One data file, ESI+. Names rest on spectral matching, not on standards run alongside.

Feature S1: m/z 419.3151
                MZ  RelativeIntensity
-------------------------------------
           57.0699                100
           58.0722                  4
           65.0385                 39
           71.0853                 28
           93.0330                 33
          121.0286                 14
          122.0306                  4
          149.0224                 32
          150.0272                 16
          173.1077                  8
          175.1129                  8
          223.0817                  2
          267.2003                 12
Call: Diisononyl phthalate, C26H42O4, [M+H]+, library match (level 2). SMILES CC(C)CCCCCCOC(=O)c1ccccc1C(=O)OCCCCCCC(C)C A positional isomer or stereoisomer could give the same spectrum. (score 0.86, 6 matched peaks). RT = 23.7 min.
Peaks: 57.0699 C4H9+; 65.0385 C5H5+; 71.0853 C5H11+; 93.0330 C6H5O+; 121.0286 C7H5O2+; 149.0224 C8H5O3+

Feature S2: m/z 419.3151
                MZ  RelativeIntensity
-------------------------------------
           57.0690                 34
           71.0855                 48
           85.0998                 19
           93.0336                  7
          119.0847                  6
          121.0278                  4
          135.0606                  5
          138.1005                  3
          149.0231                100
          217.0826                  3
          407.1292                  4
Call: Level 2: Diisononyl phthalate | C26H42O4 | [M+H]+ | CC(C)CCCCCCOC(=O)c1ccccc1C(=O)OCCCCCCC(C)C No standard was run, so an isomer is possible. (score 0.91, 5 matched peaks). RT = 23.9 min.
Peaks: 57.0690 C4H9+; 71.0855 C5H11+; 121.0278 C7H5O2+; 149.0231 C8H5O3+

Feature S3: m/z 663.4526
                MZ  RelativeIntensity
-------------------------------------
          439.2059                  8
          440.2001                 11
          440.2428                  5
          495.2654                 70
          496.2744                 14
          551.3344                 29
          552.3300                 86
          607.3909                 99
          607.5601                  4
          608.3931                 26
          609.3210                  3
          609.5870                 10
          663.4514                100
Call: C42H63O4P, seen as [M+H]+. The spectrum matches Tris(2,4-di-tert-butylphenyl)phosphate, CC(C)(C)c1ccc(OP(=O)(Oc2ccc(C(C)(C)C)cc2C(C)(C)C)Oc2ccc(C(C)(C)C)cc2C(C)(C)C)c(C(C)(C)C)c1 (MSI level 2). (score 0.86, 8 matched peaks). RT = 24.1 min.
Peaks: 495.2654 C30H40O4P+; 496.2744 C30H41O4P+•; 607.3909 C38H56O4P+ loss of C4H8; 663.4514 C42H64O4P+ precursor

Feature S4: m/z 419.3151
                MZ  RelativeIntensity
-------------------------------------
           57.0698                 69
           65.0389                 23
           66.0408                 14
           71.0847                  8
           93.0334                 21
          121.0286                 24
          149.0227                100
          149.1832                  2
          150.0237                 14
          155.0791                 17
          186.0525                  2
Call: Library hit: Diisononyl phthalate; C26H42O4; [M+H]+; CC(C)CCCCCCOC(=O)c1ccccc1C(=O)OCCCCCCC(C)C. Regioisomers cannot be ruled out by MS2. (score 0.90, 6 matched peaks). RT = 24.0 min.
Peaks: 57.0698 C4H9+; 65.0389 C5H5+; 71.0847 C5H11+; 93.0334 C6H5O+; 121.0286 C7H5O2+; 149.0227 C8H5O3+

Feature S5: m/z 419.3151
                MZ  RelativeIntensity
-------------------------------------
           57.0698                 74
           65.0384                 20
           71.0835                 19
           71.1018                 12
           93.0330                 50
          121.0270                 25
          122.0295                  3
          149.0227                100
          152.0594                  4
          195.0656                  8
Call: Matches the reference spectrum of Diisononyl phthalate. Formula C26H42O4, ion [M+H]+, structure CC(C)CCCCCCOC(=O)c1ccccc1C(=O)OCCCCCCC(C)C. Regioisomers cannot be ruled out by MS2. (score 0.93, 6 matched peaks). RT = 24.0 min.
Peaks: 57.0698 C4H9+; 65.0384 C5H5+; 93.0330 C6H5O+; 149.0227 C8H5O3+

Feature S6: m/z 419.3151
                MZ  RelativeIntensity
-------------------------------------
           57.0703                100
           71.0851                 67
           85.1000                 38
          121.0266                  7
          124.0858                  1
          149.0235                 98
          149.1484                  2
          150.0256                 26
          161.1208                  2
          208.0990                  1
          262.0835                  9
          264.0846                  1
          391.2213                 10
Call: Level 2: Diisononyl phthalate | C26H42O4 | [M+H]+ | CC(C)CCCCCCOC(=O)c1ccccc1C(=O)OCCCCCCC(C)C A positional isomer or stereoisomer could give the same spectrum. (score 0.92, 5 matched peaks). RT = 23.8 min.
Peaks: 57.0703 C4H9+; 71.0851 C5H11+; 149.0235 C8H5O3+

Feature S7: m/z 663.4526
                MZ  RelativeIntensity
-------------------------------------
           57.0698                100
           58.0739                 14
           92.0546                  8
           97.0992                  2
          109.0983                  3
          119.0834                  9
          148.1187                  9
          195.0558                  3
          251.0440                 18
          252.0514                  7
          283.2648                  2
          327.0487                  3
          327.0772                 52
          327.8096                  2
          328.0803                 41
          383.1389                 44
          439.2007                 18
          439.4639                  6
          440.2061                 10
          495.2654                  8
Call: Ion C42H64O4P+, likely [M+H]+ of C42H63O4P; structure open. (p = 0.95). RT = 24.0 min.
Chance of each structure for C42H63O4P [M+H]+: Tris(2,4-di-tert-butylphenyl)phosphate, CC(C)(C)c1ccc(OP(=O)(Oc2ccc(C(C)(C)C)cc2C(C)(C)C)Oc2ccc(C(C)(C)C)cc2C(C)(C)C)c(C(C)(C)C)c1: 27%; tris[2-(2,4,4-trimethylpentan-2-yl)phenyl] phosphate, CC(C)(C)CC(C)(C)c1ccccc1OP(=O)(Oc1ccccc1C(C)(C)CC(C)(C)C)Oc1ccccc1C(C)(C)CC(C)(C)C: 5%; tris[4-(2,4,4-trimethylpentan-2-yl)phenyl] phosphate, CC(C)(C)CC(C)(C)c1ccc(OP(=O)(Oc2ccc(C(C)(C)CC(C)(C)C)cc2)Oc2ccc(C(C)(C)CC(C)(C)C)cc2)cc1: 3%; something else: 65%
Peaks: 57.0698 C4H9+; 327.0772 C18H16O4P+; 495.2654 C30H40O4P+

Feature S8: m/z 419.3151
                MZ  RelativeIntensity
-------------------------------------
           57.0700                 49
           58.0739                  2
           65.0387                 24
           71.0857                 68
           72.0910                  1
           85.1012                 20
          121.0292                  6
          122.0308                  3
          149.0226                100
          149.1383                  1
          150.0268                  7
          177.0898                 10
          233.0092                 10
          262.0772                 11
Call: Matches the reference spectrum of Diisononyl phthalate. Formula C26H42O4, ion [M+H]+, structure c1cccc(C(=O)OCCCCCCC(C)C)c1C(=O)OCCCCCCC(C)C. No standard was run, so an isomer is possible. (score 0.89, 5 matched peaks). RT = 24.1 min.
Peaks: 57.0700 C4H9+; 65.0387 C5H5+; 71.0857 C5H11+; 85.1012 C6H13+; 149.0226 C8H5O3+

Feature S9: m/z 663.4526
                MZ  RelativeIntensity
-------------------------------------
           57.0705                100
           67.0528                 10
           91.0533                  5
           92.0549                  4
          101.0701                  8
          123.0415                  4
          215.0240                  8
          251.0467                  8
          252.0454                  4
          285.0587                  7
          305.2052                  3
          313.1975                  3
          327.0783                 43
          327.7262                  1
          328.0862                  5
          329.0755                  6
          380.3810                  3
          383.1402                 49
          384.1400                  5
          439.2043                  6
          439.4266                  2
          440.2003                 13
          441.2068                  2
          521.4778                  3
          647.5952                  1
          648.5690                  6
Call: Ion C42H64O4P+, likely [M+H]+ of C42H63O4P; structure open. Class: Organic phosphoric acids and derivatives. (p = 0.93). RT = 24.0 min.
Chance of each structure for C42H63O4P [M+H]+: Tris(2,4-di-tert-butylphenyl)phosphate, CC(C)(C)c1ccc(OP(=O)(Oc2ccc(C(C)(C)C)cc2C(C)(C)C)Oc2ccc(C(C)(C)C)cc2C(C)(C)C)c(C(C)(C)C)c1: 27%; tris[2-(2,4,4-trimethylpentan-2-yl)phenyl] phosphate, CC(C)(C)CC(C)(C)c1ccccc1OP(=O)(Oc1ccccc1C(C)(C)CC(C)(C)C)Oc1ccccc1C(C)(C)CC(C)(C)C: 5%; tris[4-(2,4,4-trimethylpentan-2-yl)phenyl] phosphate, CC(C)(C)CC(C)(C)c1ccc(OP(=O)(Oc2ccc(C(C)(C)CC(C)(C)C)cc2)Oc2ccc(C(C)(C)CC(C)(C)C)cc2)cc1: 3%; something else: 65%
Peaks: 57.0705 C4H9+; 91.0533 C7H7+; 251.0467 C12H12O4P+; 327.0783 C18H16O4P+; 383.1402 C22H24O4P+

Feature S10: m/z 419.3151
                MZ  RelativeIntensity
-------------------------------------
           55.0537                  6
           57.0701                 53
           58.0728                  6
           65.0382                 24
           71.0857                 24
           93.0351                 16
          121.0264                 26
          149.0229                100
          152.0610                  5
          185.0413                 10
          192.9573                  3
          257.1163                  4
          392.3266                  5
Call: [M+H]+ of Diisononyl phthalate (C26H42O4); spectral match. CC(C)CCCCCCOC(=O)c1ccccc1C(=O)OCCCCCCC(C)C A positional isomer or stereoisomer could give the same spectrum. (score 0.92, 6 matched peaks). RT = 23.9 min.
Peaks: 57.0701 C4H9+; 65.0382 C5H5+; 71.0857 C5H11+; 149.0229 C8H5O3+

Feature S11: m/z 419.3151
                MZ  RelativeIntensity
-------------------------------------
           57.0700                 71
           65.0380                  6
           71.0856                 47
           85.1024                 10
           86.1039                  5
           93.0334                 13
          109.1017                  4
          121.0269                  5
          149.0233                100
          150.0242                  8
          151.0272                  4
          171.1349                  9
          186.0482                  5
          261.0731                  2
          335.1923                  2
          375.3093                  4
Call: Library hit: Diisononyl phthalate; C26H42O4; [M+H]+; CC(C)CCCCCCOC(=O)c1ccccc1C(=O)OCCCCCCC(C)C. Regioisomers cannot be ruled out by MS2. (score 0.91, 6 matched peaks). RT = 24.1 min.
Peaks: 57.0700 C4H9+; 71.0856 C5H11+; 93.0334 C6H5O+; 149.0233 C8H5O3+

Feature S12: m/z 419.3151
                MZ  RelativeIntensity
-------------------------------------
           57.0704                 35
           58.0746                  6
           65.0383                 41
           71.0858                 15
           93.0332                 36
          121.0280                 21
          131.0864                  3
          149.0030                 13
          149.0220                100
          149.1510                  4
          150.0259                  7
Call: C26H42O4, seen as [M+H]+. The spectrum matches Diisononyl phthalate, c1ccc(C(=O)OCCCCCCC(C)C)c(C(=O)OCCCCCCC(C)C)c1 (MSI level 2). A positional isomer or stereoisomer could give the same spectrum. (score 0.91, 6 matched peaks). RT = 23.9 min.
Peaks: 57.0704 C4H9+; 65.0383 C5H5+; 71.0858 C5H11+; 93.0332 C6H5O+; 121.0280 C7H5O2+

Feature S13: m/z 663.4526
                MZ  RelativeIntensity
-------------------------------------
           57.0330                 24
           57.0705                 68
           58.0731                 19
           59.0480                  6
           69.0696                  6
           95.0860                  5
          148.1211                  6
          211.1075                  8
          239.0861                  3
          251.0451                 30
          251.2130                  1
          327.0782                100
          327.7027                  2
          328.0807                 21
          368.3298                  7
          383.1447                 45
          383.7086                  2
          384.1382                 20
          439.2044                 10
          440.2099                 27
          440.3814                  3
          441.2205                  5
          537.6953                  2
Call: Ion C42H64O4P+, likely [M+H]+ of C42H63O4P; structure open. Class: Organic phosphoric acids and derivatives. (p = 0.93). RT = 23.8 min.
Chance of each structure for C42H63O4P [M+H]+: Tris(2,4-di-tert-butylphenyl)phosphate, CC(C)(C)c1ccc(OP(=O)(Oc2ccc(C(C)(C)C)cc2C(C)(C)C)Oc2ccc(C(C)(C)C)cc2C(C)(C)C)c(C(C)(C)C)c1: 45%; tris[2-(2,4,4-trimethylpentan-2-yl)phenyl] phosphate, CC(C)(C)CC(C)(C)c1ccccc1OP(=O)(Oc1ccccc1C(C)(C)CC(C)(C)C)Oc1ccccc1C(C)(C)CC(C)(C)C: 5%; something else: 50%
Peaks: 57.0330 C3H5O+; 57.0705 C4H9+; 69.0696 C5H9+; 95.0860 C7H11+; 327.0782 C18H16O4P+; 440.2099 C26H33O4P+•

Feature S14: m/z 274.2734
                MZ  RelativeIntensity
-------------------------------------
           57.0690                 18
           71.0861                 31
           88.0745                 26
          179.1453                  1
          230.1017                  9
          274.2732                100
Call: Composition C16H36NO2+; not identified further. (p = 1.00). RT = 23.9 min.
Peaks: 57.0690 C4H9+; 71.0861 C5H11+; 274.2732 C16H36NO2+ precursor

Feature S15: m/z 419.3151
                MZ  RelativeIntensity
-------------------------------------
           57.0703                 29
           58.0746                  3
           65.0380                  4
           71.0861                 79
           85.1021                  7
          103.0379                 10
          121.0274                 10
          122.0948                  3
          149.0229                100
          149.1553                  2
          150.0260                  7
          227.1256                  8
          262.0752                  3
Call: Diisononyl phthalate, C26H42O4, [M+H]+, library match (level 2). SMILES CC(C)CCCCCCOC(=O)c1ccccc1C(=O)OCCCCCCC(C)C Ambiguous: Maxacalcitol (C=C1C(=CC=C2CCCC3(C)C2CCC3C(C)OCCC(C)(C)O)CC(O)CC1O) fits too. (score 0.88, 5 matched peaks). RT = 24.0 min.
Peaks: 57.0703 C4H9+; 71.0861 C5H11+; 85.1021 C6H13+; 121.0274 C7H5O2+; 149.0229 C8H5O3+

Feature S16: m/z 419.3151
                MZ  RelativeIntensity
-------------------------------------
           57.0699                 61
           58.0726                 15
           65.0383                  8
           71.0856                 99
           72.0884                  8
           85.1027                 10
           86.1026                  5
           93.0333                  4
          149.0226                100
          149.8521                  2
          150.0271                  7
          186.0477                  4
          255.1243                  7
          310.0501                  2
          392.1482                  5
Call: Putatively Diisononyl phthalate (C26H42O4, [M+H]+): CC(C)CCCCCCOC(=O)c1ccccc1C(=O)OCCCCCCC(C)C No standard was run, so an isomer is possible. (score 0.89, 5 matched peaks). RT = 23.9 min.
Peaks: 57.0699 C4H9+; 65.0383 C5H5+; 71.0856 C5H11+; 149.0226 C8H5O3+

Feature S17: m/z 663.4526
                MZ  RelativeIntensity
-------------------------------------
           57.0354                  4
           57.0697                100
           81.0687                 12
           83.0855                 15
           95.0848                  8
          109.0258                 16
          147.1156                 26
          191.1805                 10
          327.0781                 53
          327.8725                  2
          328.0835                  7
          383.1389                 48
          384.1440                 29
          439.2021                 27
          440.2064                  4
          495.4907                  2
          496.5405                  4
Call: Ion C42H64O4P+, likely [M+H]+ of C42H63O4P; structure open. (p = 0.94). RT = 24.1 min.
Chance of each structure for C42H63O4P [M+H]+: Tris(2,4-di-tert-butylphenyl)phosphate, CC(C)(C)c1ccc(OP(=O)(Oc2ccc(C(C)(C)C)cc2C(C)(C)C)Oc2ccc(C(C)(C)C)cc2C(C)(C)C)c(C(C)(C)C)c1: 27%; tris[2-(2,4,4-trimethylpentan-2-yl)phenyl] phosphate, CC(C)(C)CC(C)(C)c1ccccc1OP(=O)(Oc1ccccc1C(C)(C)CC(C)(C)C)Oc1ccccc1C(C)(C)CC(C)(C)C: 5%; tris[4-(2,4,4-trimethylpentan-2-yl)phenyl] phosphate, CC(C)(C)CC(C)(C)c1ccc(OP(=O)(Oc2ccc(C(C)(C)CC(C)(C)C)cc2)Oc2ccc(C(C)(C)CC(C)(C)C)cc2)cc1: 3%; something else: 65%
Peaks: 57.0697 C4H9+; 83.0855 C6H11+; 95.0848 C7H11+; 327.0781 C18H16O4P+; 439.2021 C26H32O4P+

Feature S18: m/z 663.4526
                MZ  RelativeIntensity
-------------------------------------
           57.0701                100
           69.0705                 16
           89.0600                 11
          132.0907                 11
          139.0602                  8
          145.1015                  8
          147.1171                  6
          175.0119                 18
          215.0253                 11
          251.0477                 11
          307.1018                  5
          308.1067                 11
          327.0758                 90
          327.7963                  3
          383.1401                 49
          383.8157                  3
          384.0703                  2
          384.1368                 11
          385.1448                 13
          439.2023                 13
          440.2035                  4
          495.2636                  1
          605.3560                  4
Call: Ion C42H64O4P+, likely [M+H]+ of C42H63O4P; structure open. (p = 0.92). RT = 23.8 min.
Chance of each structure for C42H63O4P [M+H]+: Tris(2,4-di-tert-butylphenyl)phosphate, CC(C)(C)c1ccc(OP(=O)(Oc2ccc(C(C)(C)C)cc2C(C)(C)C)Oc2ccc(C(C)(C)C)cc2C(C)(C)C)c(C(C)(C)C)c1: 45%; tris[2-(2,4,4-trimethylpentan-2-yl)phenyl] phosphate, CC(C)(C)CC(C)(C)c1ccccc1OP(=O)(Oc1ccccc1C(C)(C)CC(C)(C)C)Oc1ccccc1C(C)(C)CC(C)(C)C: 5%; something else: 50%
Peaks: 57.0701 C4H9+; 69.0705 C5H9+; 145.1015 C11H13+; 147.1171 C11H15+; 383.1401 C22H24O4P+; 439.2023 C26H32O4P+

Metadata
Organism: Tolypocladium inflatum
MS platform: 6545 Q-TOF LC/MS
Preparation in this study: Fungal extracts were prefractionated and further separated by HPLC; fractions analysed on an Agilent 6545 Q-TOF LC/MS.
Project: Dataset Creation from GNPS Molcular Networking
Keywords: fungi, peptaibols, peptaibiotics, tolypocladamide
